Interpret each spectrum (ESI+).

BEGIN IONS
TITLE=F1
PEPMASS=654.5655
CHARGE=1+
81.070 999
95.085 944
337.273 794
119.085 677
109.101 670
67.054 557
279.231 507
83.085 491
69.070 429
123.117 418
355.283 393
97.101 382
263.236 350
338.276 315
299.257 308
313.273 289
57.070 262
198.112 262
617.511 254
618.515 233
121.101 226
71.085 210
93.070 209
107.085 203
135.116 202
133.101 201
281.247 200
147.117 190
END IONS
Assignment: Ion formula C39H76NO6+; adduct and structure open. Confidence 0.98. Elutes at 9.8 min.
Annotated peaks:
  57.070: C4H9+
  67.054: C5H7+
  69.070: C5H9+
  71.085: C5H11+
  81.070: C6H9+
  83.085: C6H11+
  93.070: C7H9+
  95.085: C7H11+
  97.101: C7H13+
  107.085: C8H11+
  109.101: C8H13+
  119.085: C9H11+
  123.117: C9H15+
  133.101: C10H13+
  135.116: C10H15+
  147.117: C11H15+
  198.112: C10H16NO3+
  263.236: C18H31O+
  279.231: C18H31O2+
  281.247: C18H33O2+
  299.257: C18H35O3+
  313.273: C19H37O3+
  337.273: C21H37O3+
  355.283: C21H39O4+

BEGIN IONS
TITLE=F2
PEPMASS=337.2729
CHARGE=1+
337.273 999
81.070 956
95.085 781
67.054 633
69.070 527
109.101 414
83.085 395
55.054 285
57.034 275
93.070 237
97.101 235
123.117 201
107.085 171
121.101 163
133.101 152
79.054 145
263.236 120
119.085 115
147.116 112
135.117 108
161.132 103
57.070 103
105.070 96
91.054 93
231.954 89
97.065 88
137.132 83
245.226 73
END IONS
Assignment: Ion formula C21H37O3+; adduct and structure open. Possibly formed in the source. Confidence 1.00. Elutes at 9.8 min.
Annotated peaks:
  55.054: C4H7+
  57.034: C3H5O+
  57.070: C4H9+
  67.054: C5H7+
  69.070: C5H9+
  79.054: C6H7+
  81.070: C6H9+
  83.085: C6H11+
  91.054: C7H7+
  93.070: C7H9+
  95.085: C7H11+
  97.065: C6H9O+
  97.101: C7H13+
  105.070: C8H9+
  107.085: C8H11+
  109.101: C8H13+
  119.085: C9H11+
  123.117: C9H15+
  133.101: C10H13+
  135.117: C10H15+
  137.132: C10H17+
  147.116: C11H15+ (C10H22O3 lost)
  161.132: C12H17+ (C9H20O3 lost)
  245.226: C18H29+ (C3H8O3 lost)
  263.236: C18H31O+ (C3H6O2 lost)
  337.273: C21H37O3+ (precursor)

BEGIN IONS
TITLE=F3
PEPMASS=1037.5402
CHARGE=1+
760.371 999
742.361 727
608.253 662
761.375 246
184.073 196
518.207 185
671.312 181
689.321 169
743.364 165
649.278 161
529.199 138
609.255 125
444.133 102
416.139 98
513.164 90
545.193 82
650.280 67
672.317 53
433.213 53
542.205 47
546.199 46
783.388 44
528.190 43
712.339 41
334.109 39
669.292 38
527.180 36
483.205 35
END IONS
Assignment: No annotation. Elutes at 9.7 min.

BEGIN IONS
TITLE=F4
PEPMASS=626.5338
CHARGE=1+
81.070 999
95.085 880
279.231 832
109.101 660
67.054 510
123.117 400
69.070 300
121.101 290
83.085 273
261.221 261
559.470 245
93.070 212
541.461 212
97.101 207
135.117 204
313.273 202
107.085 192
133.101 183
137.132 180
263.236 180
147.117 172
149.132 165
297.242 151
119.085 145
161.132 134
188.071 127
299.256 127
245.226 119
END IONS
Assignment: Ion C37H72NO6+, likely [M+NH4]+ of C37H68O6; structure open. Confidence 0.98. Elutes at 9.8 min.
Annotated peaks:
  67.054: C5H7+
  69.070: C5H9+
  81.070: C6H9+
  83.085: C6H11+
  93.070: C7H9+
  95.085: C7H11+
  97.101: C7H13+
  107.085: C8H11+
  109.101: C8H13+
  119.085: C9H11+
  123.117: C9H15+
  133.101: C10H13+
  135.117: C10H15+
  137.132: C10H17+
  147.117: C11H15+
  149.132: C11H17+
  161.132: C12H17+
  188.071: C11H10NO2+
  245.226: C18H29+
  261.221: C18H29O+
  263.236: C18H31O+
  279.231: C18H31O2+
  297.242: C18H33O3+
  313.273: C19H37O3+
  541.461: C36H61O3+ (CH11NO3 lost)
  559.470: C36H63O4+ (CH9NO2 lost)

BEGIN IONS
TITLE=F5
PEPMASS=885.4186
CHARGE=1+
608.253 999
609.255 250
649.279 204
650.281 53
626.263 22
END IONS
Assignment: Unknown. Elutes at 9.8 min.

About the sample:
Organism: Alternaria
Mass spectrometer: Q Exactive
Preparation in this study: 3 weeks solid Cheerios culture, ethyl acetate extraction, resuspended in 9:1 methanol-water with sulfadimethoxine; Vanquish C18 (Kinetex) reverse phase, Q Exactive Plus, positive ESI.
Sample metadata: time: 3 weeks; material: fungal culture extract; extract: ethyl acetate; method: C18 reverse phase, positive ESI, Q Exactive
Data set: Chemical and Genetic Fungal Diversity
Keywords: LCMS, ALTERNARIA
